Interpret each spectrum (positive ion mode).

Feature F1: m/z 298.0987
94.036[43] / 97.025[22] / 119.034[263] C5H3N4+ / 120.038[30] / 136.063[999] C7H8N2O+• / 137.058[123] C6H7N3O+• / 164.094[70] / 298.097[23] C11H16N5O3S+ precursor
C11H16N5O3S+; most likely C11H15N5O3S as [M+H]+. No structure assigned. Confidence 0.96. It comes off at 4.8 min.
Structure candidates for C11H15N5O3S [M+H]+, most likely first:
  5'-methylthioadenosine, CSCC1OC(n2cnc3c(N)ncnc32)C(O)C1O (0.30)
  none of these (0.70)

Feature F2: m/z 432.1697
96.077[70] / 97.033[81] / 113.070[71] C5H9N2O+ / 118.065[76] / 119.036[54] / 120.075[74] / 121.096[62] C4H13N2O2+ / 123.080[450] / 130.059[52] / 136.061[329] C5H6N5+ / 160.092[58] C8H12F2N+ / 211.104[52] / 228.124[85] / 263.078[65] / 266.070[81] / 275.120[76] / 278.105[54] C12H13FN5O2+ / 281.071[51] / 285.088[273] / 286.113[63] / 289.029[57] / 296.170[60] / 298.091[81] / 300.001[76] / 302.116[925] / 309.078[54] / 320.077[55] / 327.062[47] / 342.100[52] C14H10F2N9+ (loss of C4H10O2) / 368.106[57] C17H12F2N7O+ (loss of CH8N2O) / 388.071[55] / 390.061[95] / 391.066[82] / 414.159[215] C18H18F2N9O+ (loss of H2O) / 430.224[115] / 432.166[999] C18H20F2N9O2+ precursor
Precursor ion composition C18H20F2N9O2+; no structure assigned. It comes off at 4.9 min.

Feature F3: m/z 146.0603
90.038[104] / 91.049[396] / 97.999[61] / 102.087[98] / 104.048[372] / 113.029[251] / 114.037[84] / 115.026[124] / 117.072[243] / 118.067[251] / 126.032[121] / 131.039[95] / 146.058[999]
Unknown. It comes off at 5.1 min.

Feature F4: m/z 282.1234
103.050[61] C3H7N2O2+ / 121.070[63] / 182.084[48] / 264.096[25] / 265.097[999] C16H13N2O2+ (loss of NH3) / 266.102[257] / 267.108[46] / 282.122[152]
Ion formula C16H16N3O2+; adduct and structure open. Confidence 0.97. It comes off at 6.2 min.

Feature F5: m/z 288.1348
94.049[21] / 103.054[298] C8H7+ / 104.070[22] / 111.031[25] / 112.086[24] / 115.080[36] / 116.059[21] / 117.061[35] / 119.036[24] / 123.076[23] / 124.071[23] / 128.054[20] / 130.064[999] C9H8N+ / 131.064[109] / 132.076[38] / 145.069[23] / 210.160[21] / 269.145[30] / 270.123[32] / 271.107[44] C15H15N2O3+ (loss of NH3) / 272.087[32]
Best ion formula, uncertain: C15H18N3O3+. Confidence 0.83. It comes off at 6.7 min.

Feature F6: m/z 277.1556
91.050[137] C2H7N2O2+ / 103.050[34] / 107.048[999] C7H7O+ / 108.054[67] / 109.056[23] / 113.035[33] / 114.040[24] / 118.060[25] / 119.049[74] C8H7O+ / 121.059[33] C3H9N2O3+ / 130.062[55] / 136.075[150] C8H10NO+ / 249.164[20] / 277.153[185] C15H21N2O3+ precursor
Tentative: Cyclo(Tyr-Leu) (C15H20N2O3, [M+H]+), CC(C)CC1NC(=O)C(Cc2ccc(O)cc2)NC1=O, or a close isomer. Compound class: Carboxylic acids and derivatives. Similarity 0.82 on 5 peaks. It comes off at 7.1 min.

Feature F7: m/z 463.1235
91.050[55] / 135.052[58] / 261.121[61] / 262.126[65] / 283.064[242] C9H15O10+ / 285.071[72] / 299.049[72] / 301.068[146] C16H13O6+ / 311.060[84] C10H15O11+ / 313.070[999] C17H13O6+ / 314.074[239] / 315.093[73] / 320.063[66] / 322.091[61] / 323.079[74] / 324.061[162] C18H12O6+• / 325.061[158] / 327.084[55] C18H15O6+ / 335.073[60] C16H15O8+ / 339.093[121] / 343.082[360] C18H15O7+ / 344.089[73] / 345.096[72] C18H17O7+ / 353.102[69] C20H17O6+ / 367.082[441] C20H15O7+ (loss of C2H8O4) / 368.083[136] / 379.085[130] / 381.095[114] C21H17O7+ (loss of CH6O4) / 397.096[281] / 409.092[689] C22H17O8+ (loss of 3 H2O) / 410.092[112] / 427.097[477] / 428.099[54] / 445.120[181] / 446.122[66] / 461.176[74]
Ion formula C22H23O11+; adduct and structure open. Likely class: Flavonoids. Confidence 1.00. It comes off at 7.4 min.

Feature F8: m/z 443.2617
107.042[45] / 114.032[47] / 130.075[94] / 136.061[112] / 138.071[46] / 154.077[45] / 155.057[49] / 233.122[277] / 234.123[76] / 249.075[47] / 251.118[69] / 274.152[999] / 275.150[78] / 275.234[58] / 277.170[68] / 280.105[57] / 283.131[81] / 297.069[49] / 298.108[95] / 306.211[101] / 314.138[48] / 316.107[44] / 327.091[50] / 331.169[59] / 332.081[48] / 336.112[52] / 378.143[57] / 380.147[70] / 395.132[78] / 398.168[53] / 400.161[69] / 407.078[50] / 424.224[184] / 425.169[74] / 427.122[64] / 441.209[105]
No annotation. It comes off at 8.2 min.

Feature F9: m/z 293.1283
102.044[28] / 103.055[68] / 105.070[25] / 107.048[22] / 120.043[487] C7H6NO+ / 121.045[39] / 129.056[37] / 130.064[999] C9H8N+ / 131.070[133] / 133.927[28] / 136.076[23] / 143.075[49] / 158.060[131] C10H8NO+ / 273.110[21] / 274.086[195] / 275.116[118] C18H15N2O+ (loss of H2O) / 276.118[21] / 291.145[22] / 293.125[392] C18H17N2O2+ precursor
C18H17N2O2+; most likely C18H16N2O2 as [M+H]+. No structure assigned. Confidence 0.94. It comes off at 8.7 min.

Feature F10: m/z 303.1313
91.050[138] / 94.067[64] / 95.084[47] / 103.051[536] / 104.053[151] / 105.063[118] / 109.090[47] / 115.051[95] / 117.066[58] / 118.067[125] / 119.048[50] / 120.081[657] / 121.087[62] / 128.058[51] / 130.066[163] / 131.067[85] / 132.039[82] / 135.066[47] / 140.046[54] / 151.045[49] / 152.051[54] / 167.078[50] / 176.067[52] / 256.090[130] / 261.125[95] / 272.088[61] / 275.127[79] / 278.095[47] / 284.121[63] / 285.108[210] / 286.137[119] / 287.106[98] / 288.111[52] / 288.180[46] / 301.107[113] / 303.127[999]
Not annotated. It comes off at 9.9 min.

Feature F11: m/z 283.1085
103.052[146] / 108.044[999] C6H6NO+ / 109.047[77] / 115.054[21] / 126.056[140] / 130.064[621] C9H8N+ / 131.067[105] / 283.111[198]
C16H15N2O3+; most likely C16H14N2O3 as [M+H]+. No structure assigned. Confidence 0.96. It comes off at 11.1 min.
Structure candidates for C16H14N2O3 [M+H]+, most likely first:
  Cn1cccc1C(=O)OCC(=O)c1c[nH]c2ccccc12 (0.12)
  none of these (0.88)

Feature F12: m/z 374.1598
89.035[62] / 91.048[83] / 103.053[89] / 104.056[35] / 105.065[78] / 117.033[999] C8H5O+ / 118.044[100] / 119.049[86] C8H7O+ / 127.019[34] / 129.062[45] / 130.062[83] / 134.036[144] C8H6O2+• / 135.043[181] C8H7O2+ / 136.071[34] / 144.075[55] / 145.031[195] / 149.058[277] C9H9O2+ / 177.051[92] / 186.069[37] / 276.095[35] / 290.075[48] / 294.128[55] / 297.130[48] / 315.103[47] / 316.098[75] / 333.141[55] / 340.127[36] / 345.170[34] / 354.118[42] / 355.095[96] / 355.243[80] / 356.163[75] / 357.174[63] / 358.135[50] / 371.216[34] / 372.144[75]
Ion formula C20H24NO6+; adduct and structure open. Confidence 0.98. It comes off at 11.3 min.

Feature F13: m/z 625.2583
121.065[108] C8H9O+ / 263.074[24] / 265.082[56] / 282.091[88] C20H12NO+ / 283.092[30] / 291.068[52] / 292.077[28] / 297.113[62] / 323.095[103] / 324.093[36] / 364.115[26] / 460.175[255] C27H26NO6+ / 461.182[82] C30H25N2O3+ / 488.172[999] C31H24N2O4+• / 489.176[370] / 490.181[73] / 625.258[69]
C36H37N2O8+; most likely C36H36N2O8 as [M+H]+. No structure assigned. Confidence 1.00. It comes off at 12.2 min.
Structure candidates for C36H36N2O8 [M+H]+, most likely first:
  Cannabisin D, COc1cc(C2c3cc(O)c(OC)cc3C=C(C(=O)NCCc3ccc(O)cc3)C2C(=O)NCCc2ccc(O)cc2)ccc1O (0.11)
  COc1cc(C2c3cc(O)c(OC)cc3C(=CC(=O)NCCc3ccc(O)cc3)C2C(=O)NCCc2ccc(O)cc2)ccc1O (0.05)
  Grossamide or its isomer, COc1cc(C2Oc3c(OC)cc(C=CC(=O)NCCc4ccc(O)cc4)cc3C2C(=O)NCCc2ccc(O)cc2)ccc1O (0.03)
  COc1cc(C=C(C(=O)NCCc2ccc(O)cc2)C(=Cc2ccc(O)c(OC)c2)C(=O)NCCc2ccc(O)cc2)ccc1O (0.03)
  none of these (0.78)

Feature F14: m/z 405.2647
93.068[25] / 95.082[44] / 103.046[29] / 105.069[76] / 107.083[92] / 116.057[21] / 119.086[27] / 131.088[25] / 262.134[22] / 273.174[27] / 291.190[23] / 305.226[262] C23H29+ / 306.234[51] / 309.181[56] / 311.196[29] / 315.207[32] C24H27+ (loss of H10O5) / 323.092[22] / 323.239[329] / 324.102[31] / 324.240[113] / 325.233[26] / 329.211[27] C21H29O3+ (loss of C3H8O2) / 333.222[260] C24H29O+ (loss of H8O4) / 335.236[28] / 341.244[121] C23H33O2+ (loss of CH2O2 + H2O) / 342.247[22] / 351.234[999] / 352.232[256] / 353.236[45] / 361.070[22] / 369.243[799] C24H33O3+ (loss of 2 H2O) / 370.248[183] / 371.249[33] / 387.252[293] C24H35O4+ (loss of H2O) / 388.115[30] / 388.257[64]
[M+H]+ of 3a-7,12-diketo-cholanic-acid (C24H36O5); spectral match. CC(CCC(=O)O)C1CCC2C3C(=O)CC4CC(O)CCC4(C)C3CC(=O)C12C The isomer CC(CCC(=O)O)C1CCC2C3C(=O)C(=O)C4CC(O)CCC4(C)C3CCC12C fits about as well. Belongs to Lipids and lipid-like molecules > Steroids and steroid derivatives. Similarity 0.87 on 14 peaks. It comes off at 14.0 min.

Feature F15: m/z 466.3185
105.068[62] / 107.087[29] / 119.085[41] / 319.239[105] C24H31+ / 320.246[23] / 337.253[372] C24H33O+ / 338.256[74] / 412.285[999] C26H38NO3+ (loss of 3 H2O) / 413.288[254] / 414.290[36] / 430.295[203] C26H40NO4+ (loss of 2 H2O) / 431.298[50]
C26H43NO6, [M+H]+: glycocholic acid or an isomer (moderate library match). N(CC(=O)O)C(=O)CCC(C)C1CCC2C3C(O)CC4CC(O)CCC4(C)C3CC(O)C12C. Belongs to Steroids and steroid derivatives. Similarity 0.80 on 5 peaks. It comes off at 14.3 min.

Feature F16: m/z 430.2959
96.037[72] / 100.080[107] / 105.071[133] / 119.075[78] / 120.065[72] C4H10NO3+ / 125.067[66] / 143.094[71] / 169.075[63] / 262.107[124] C14H16NO4+ / 263.103[70] / 271.124[96] / 274.106[78] C15H16NO4+ / 277.199[67] / 296.122[85] / 315.137[68] / 319.239[191] C24H31+ / 323.144[74] / 326.098[74] / 330.133[133] / 331.182[114] / 337.249[487] C24H33O+ (loss of C2H7NO3) / 339.236[87] / 341.081[72] / 358.122[97] / 368.061[65] / 368.225[63] / 384.182[71] / 387.150[88] / 395.140[68] / 396.233[66] / 411.284[132] / 412.283[999] C26H38NO3+ (loss of H2O) / 413.279[302] / 414.238[110] / 428.245[154] / 430.294[516] C26H40NO4+ precursor
Ion formula C26H40NO4+; adduct and structure open. Confidence 0.96. It comes off at 14.3 min.

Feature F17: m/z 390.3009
105.067[102] / 107.081[89] / 111.045[32] / 117.066[71] / 119.083[81] / 129.071[46] / 130.062[43] / 131.086[45] / 143.089[39] / 260.073[164] / 261.079[41] / 262.083[71] / 263.172[48] / 271.052[45] / 273.083[76] / 274.088[49] / 281.209[40] / 290.086[73] / 291.100[51] / 293.215[72] / 295.244[48] / 317.214[44] / 319.246[190] / 320.240[117] / 335.241[50] / 337.252[614] C24H33O+ (loss of 2 H2O + NH3) / 338.256[118] / 344.098[37] / 353.252[253] / 354.277[999] C24H36NO+ (loss of 2 H2O) / 355.286[295] C24H37NO+• / 356.275[53] / 371.263[82] / 372.079[73] / 372.293[110] / 388.277[36]
Ion formula C24H40NO3+; adduct and structure open. Likely class: Steroids and steroid derivatives. Confidence 0.99. It comes off at 14.5 min.
Structure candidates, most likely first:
  CC(CCC(N)=O)C1CCC2C3C(O)CC4CC(O)CCC4(C)C3CC(O)C12C as [M+H-H2O]+ (0.23)
  CC(CCC(N)=O)C1CCC2C3C(=O)CC4CC(O)CCC4(C)C3CCC12C as [M+H]+ (0.13)
  CC(CCC(N)=O)C1CCC2C3C=CC4CC(O)CCC4(C)C3CC(O)C12C as [M+H]+ (in silico) (0.04)
  none of these (0.60)

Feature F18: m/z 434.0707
105.033[42] / 274.051[52] / 301.031[27] / 302.039[90] / 314.063[90] / 324.060[26] / 325.046[21] / 326.068[27] / 330.037[60] / 342.062[80] / 343.060[41] / 370.055[328] C13H9N9O3P+ (loss of C2H2F2) / 371.057[69] / 372.054[27] / 388.064[70] / 389.067[22] / 396.030[26] / 398.052[126] / 399.052[27] / 416.059[999] / 417.062[209] / 418.067[71] / 434.069[96] C15H11F2N9O3P+ precursor
Precursor ion composition C15H11F2N9O3P+; no structure assigned. It comes off at 14.8 min.

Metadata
Organism: Bacteria (unidentified marine isolate)
Mass spectrometer: micrOTOF-Q II
Insecticidal activity class: C
Material: bacterial culture extract
Method: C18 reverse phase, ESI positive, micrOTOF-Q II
Medium: A1 liquid medium
Extract: ethyl acetate
Setting: cnidarian-associated
Title: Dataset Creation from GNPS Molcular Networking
